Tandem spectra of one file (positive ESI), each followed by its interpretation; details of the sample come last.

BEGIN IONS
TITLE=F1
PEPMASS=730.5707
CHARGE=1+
184.0746 999
339.2876 887 C21H39O3+
337.2720 539 C21H37O3+
392.2899 207 C20H43NO4P+
338.2735 147
307.2971 124 C21H39O+
340.2940 121
591.5649 107
589.5544 90 C39H73O3+
587.5359 77 C39H71O3+
121.1045 56
393.2986 48 C24H41O4+
590.5612 47 C35H77NO3P+
265.2473 47
END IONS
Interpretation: The ion is C41H81NO7P+. Class: Glycerophospholipids. Eluted at 7.8 min.

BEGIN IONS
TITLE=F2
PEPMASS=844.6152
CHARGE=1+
184.0718 999
125.0016 186
842.6442 140
656.5543 128
660.6050 117
81.1011 108
339.2843 99
121.1027 92
104.1106 83
661.6127 83 C43H81O4+
525.7708 82
657.5656 82
186.0865 79
184.0281 79
END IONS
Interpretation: Level 3: PC O-42:8 | C50H86NO7P | [M+H]+. Eluted at 8.1 min.

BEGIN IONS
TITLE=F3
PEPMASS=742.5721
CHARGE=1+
184.0743 999
603.5356 239 C39H71O4+
605.5476 160 C39H73O4+
604.5383 73
742.5731 58
185.0772 56
186.0833 22
END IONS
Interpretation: ether phosphatidylcholine; PC O-34:3; C42H80NO7P; [M+H]+. Eluted at 8.8 min.

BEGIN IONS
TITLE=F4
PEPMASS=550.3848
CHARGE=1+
184.0750 999
104.1094 146
185.0785 100
550.3889 98 C28H57NO7P+ precursor
532.3724 84 C28H55NO6P+ loss of H2O
125.0023 71
99.0492 55
86.1009 42
258.1124 36
293.0964 30
125.0787 30
461.2584 30
341.3022 28
427.0122 27
END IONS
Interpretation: [M+H]+ of LPC 20:1, C28H56NO7P. Eluted at 7.5 min.

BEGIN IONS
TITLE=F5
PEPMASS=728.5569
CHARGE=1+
339.2893 999 C21H39O3+
184.0747 910
337.2733 555 C21H37O3+
392.2905 250
338.2766 186
340.2885 171
307.2961 148 C21H39O+
587.5374 126 C39H71O3+
294.3156 99 C20H40N+
95.0900 89
361.2699 86 C23H37O3+
589.5491 81
109.1052 76
135.1192 72
END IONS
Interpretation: The ion is C41H79NO7P+. Class: Glycerophospholipids. Eluted at 8.4 min.

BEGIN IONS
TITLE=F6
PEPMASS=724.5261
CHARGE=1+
184.0744 999
361.2722 669 C23H37O3+
337.2710 338 C21H37O3+
339.2874 171 C21H39O3+
364.2585 155 C18H39NO4P+
362.2755 118
583.5070 105 C39H67O3+
185.0797 98
587.5322 79
279.2655 70 C19H35O+
438.2999 68 C21H45NO6P+
721.5908 56
164.0089 53 C4H7NO4P+
147.1236 52
END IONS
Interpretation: The ion is C41H75NO7P+. Eluted at 8.3 min.

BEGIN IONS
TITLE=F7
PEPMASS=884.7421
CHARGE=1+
184.0746 999
627.5316 609
185.0750 176
628.5389 164 C37H75NO4P+
341.3021 136 C21H41O3+
629.5547 131
283.0206 124
882.7170 95
605.5511 76 C39H73O4+
342.3109 57
604.5297 52 C38H70NO4+
86.1033 46
133.1037 41
606.5482 39
END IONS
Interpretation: Level 3: PC O-44:2 | C52H102NO7P | [M+H]+. Eluted at 8.8 min.

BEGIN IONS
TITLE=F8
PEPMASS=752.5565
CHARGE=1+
361.2717 999 C23H37O3+
184.0736 438
389.3016 368 C25H41O3+
362.2787 268 C19H41NO3P+
392.2919 173
613.5530 166 C41H73O3+
203.1777 130 C15H23+
307.2965 102 C21H39O+
614.5525 77 C40H72NO3+
387.2879 76 C25H39O3+
337.2750 74
390.3119 72
611.5314 68
95.0891 65
END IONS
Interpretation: The ion is C43H79NO7P+. Class: Glycerophospholipids. Eluted at 7.5 min.

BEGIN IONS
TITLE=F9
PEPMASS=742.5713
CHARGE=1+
184.0744 999
603.5324 672 C39H71O4+
605.5482 345 C39H73O4+
604.5377 328
265.2514 68 C18H33O+
185.0735 54
247.2411 52 C18H31+
742.5795 42 C42H81NO7P+ precursor
339.2847 41
97.1053 37
109.1031 35
606.5641 35
337.2748 31
601.5210 28
END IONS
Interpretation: Lipid: PC O-34:3 (C42H80NO7P, [M+H]+). Eluted at 8.4 min.

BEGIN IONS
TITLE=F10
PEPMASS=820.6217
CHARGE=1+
184.0735 999
185.0798 179
820.6152 80 C48H87NO7P+ precursor
631.5730 74
634.5876 72
634.5132 56 C35H73NO6P+
763.5566 56 C45H80O7P+ loss of C3H7N
361.2670 55
636.5260 48
378.3049 47
319.1910 38
758.4990 38
147.1196 38
337.1014 37
END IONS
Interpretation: [M+H]+ of PC O-40:6, C48H86NO7P (rule-based lipid annotation). Eluted at 8.2 min.

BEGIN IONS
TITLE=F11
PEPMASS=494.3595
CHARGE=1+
322.3471 999 C22H44N+
340.3525 249
323.3524 170
324.3538 122
341.3593 65
184.0745 59
98.9875 57
325.8047 56
107.0698 54 C4H11O3+
420.3285 54
339.2409 53
107.0505 53
172.9097 53
307.1128 53
END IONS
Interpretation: [M+H]+ of LPE O-20:1, C25H52NO6P. Eluted at 8.4 min.

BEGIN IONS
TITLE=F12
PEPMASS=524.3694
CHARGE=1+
184.0744 999
104.1096 187
341.3028 152 C21H41O3+
524.3692 84 C26H55NO7P+ precursor
125.0021 51
185.0770 40
506.3638 29
342.3071 28
86.1000 27
END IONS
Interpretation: The ion is C26H55NO7P+. Class: Glycerophospholipids. Eluted at 7.4 min.

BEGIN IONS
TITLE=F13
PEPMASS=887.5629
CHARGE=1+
627.5312 999 C41H71O4+
629.5491 441 C41H73O4+
628.5367 433
341.3025 316 C21H41O3+
283.0170 124 C15H8O4P+
630.5515 85
267.2682 79 C18H35O+
342.3117 79
269.2234 79 C20H29+
339.2906 70 C21H39O3+
93.0742 55
631.5638 54 C41H75O4+
184.0820 47
606.5559 44
END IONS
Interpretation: Ion C47H84O13P+, likely [M+H]+ of C47H83O13P; structure open. Class: Glycerophospholipids. Eluted at 7.3 min.

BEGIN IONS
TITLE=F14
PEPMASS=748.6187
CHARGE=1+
184.0745 999
605.5476 225 C39H73O4+
361.2736 107 C23H37O3+
606.5524 100
185.0782 66
604.5358 46 C35H75NO4P+
748.6174 37 C42H87NO7P+ precursor
385.2737 25
603.5379 24
607.5551 21
392.2904 21
END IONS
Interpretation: ether phosphatidylcholine; PC O-34:0; C42H86NO7P; [M+H]+. Eluted at 8.7 min.

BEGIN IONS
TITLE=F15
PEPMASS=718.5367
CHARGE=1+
184.0752 999
577.5177 785 C37H69O4+
578.5208 359
185.0765 92
339.2847 84
265.2546 73
575.5025 65 C37H67O4+
239.2331 59
107.0891 55
579.5266 53
308.2886 49
527.2073 45
247.2474 44
99.0479 44
END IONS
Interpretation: The ion is C39H77NO8P+. Class: Glycerophospholipids. Eluted at 7.4 min.

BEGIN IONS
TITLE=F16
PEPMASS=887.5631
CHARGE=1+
627.5336 999 C41H71O4+
341.3024 494 C21H41O3+
628.5357 473
629.5469 342 C41H73O4+
630.5525 137
184.0757 107
342.3060 107
203.1806 91 C15H23+
267.2674 58 C18H35O+
283.0145 58 C15H8O4P+
175.1478 49 C13H19+
606.5482 43
135.1160 35
123.1249 33
END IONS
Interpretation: Ion C47H84O13P+, likely [M+H]+ of C47H83O13P; structure open. Eluted at 7.9 min.

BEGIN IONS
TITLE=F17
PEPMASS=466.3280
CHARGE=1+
294.3144 999 C20H40N+
312.3258 234 C20H42NO+
295.3184 205
313.3278 55
392.2948 44 C20H43NO4P+ loss of C3H6O2
155.0120 43
84.0844 37
448.3175 36
98.9874 34
466.3270 28 C23H49NO6P+ precursor
END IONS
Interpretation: Ion C23H49NO6P+, likely [M+H]+ of C23H48NO6P; structure open. Eluted at 7.6 min.
Ranked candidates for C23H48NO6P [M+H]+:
  CCCCCCCCC=CCCCCCCCCNCCOP(=O)(O)OCC(O)CO (in silico) 0.09
  something else 0.91

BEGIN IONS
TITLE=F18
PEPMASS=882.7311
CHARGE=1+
184.0735 999
627.5329 527
341.3067 154
603.5333 142 C39H71O4+
283.0182 142
185.0761 116
269.2297 71
119.0882 61
601.5159 60 C39H69O4+
264.2682 53 C18H34N+
882.7360 51 C52H101NO7P+ precursor
604.5509 49
573.3185 45
111.1193 43
END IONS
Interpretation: ether phosphatidylcholine; PC O-44:3; C52H100NO7P; [M+H]+. Eluted at 8.1 min.

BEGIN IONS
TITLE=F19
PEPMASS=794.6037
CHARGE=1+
184.0744 999
606.5503 158
605.5489 146 C39H73O4+
185.0776 81
794.6050 77 C46H85NO7P+ precursor
607.5574 53
737.5486 28
END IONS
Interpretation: ether phosphatidylcholine; PC O-38:5; C46H84NO7P; [M+H]+. Sum composition; the individual chains are not resolved. Eluted at 8.4 min.

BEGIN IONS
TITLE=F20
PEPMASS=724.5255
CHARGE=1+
361.2730 999 C23H37O3+
337.2725 525 C21H37O3+
364.2611 395
339.2865 311 C21H39O3+
184.0763 309
362.2786 245
279.2674 180 C19H35O+
203.1774 121 C15H23+
266.2788 110
583.5029 106 C39H67O3+
587.5450 97
392.2901 90
109.1022 88 C8H13+
724.5270 83 C41H75NO7P+ precursor
END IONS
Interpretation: The ion is C41H75NO7P+. Class: Glycerophospholipids. Eluted at 7.8 min.

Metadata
Organism: Homo sapiens
Mass spectrometer: maXis
Study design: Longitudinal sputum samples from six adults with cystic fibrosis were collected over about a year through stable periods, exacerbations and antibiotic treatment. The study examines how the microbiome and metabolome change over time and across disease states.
Run details: method: Bruker maXis Impact II, C18 reversed-phase LC-MS/MS; clinical group: cystic fibrosis; extract: ethyl acetate and methanol; material: sputum
Dataset: Longitudinal CF Sputum Samples
Tags: Cystic Fibrosis
MassIVE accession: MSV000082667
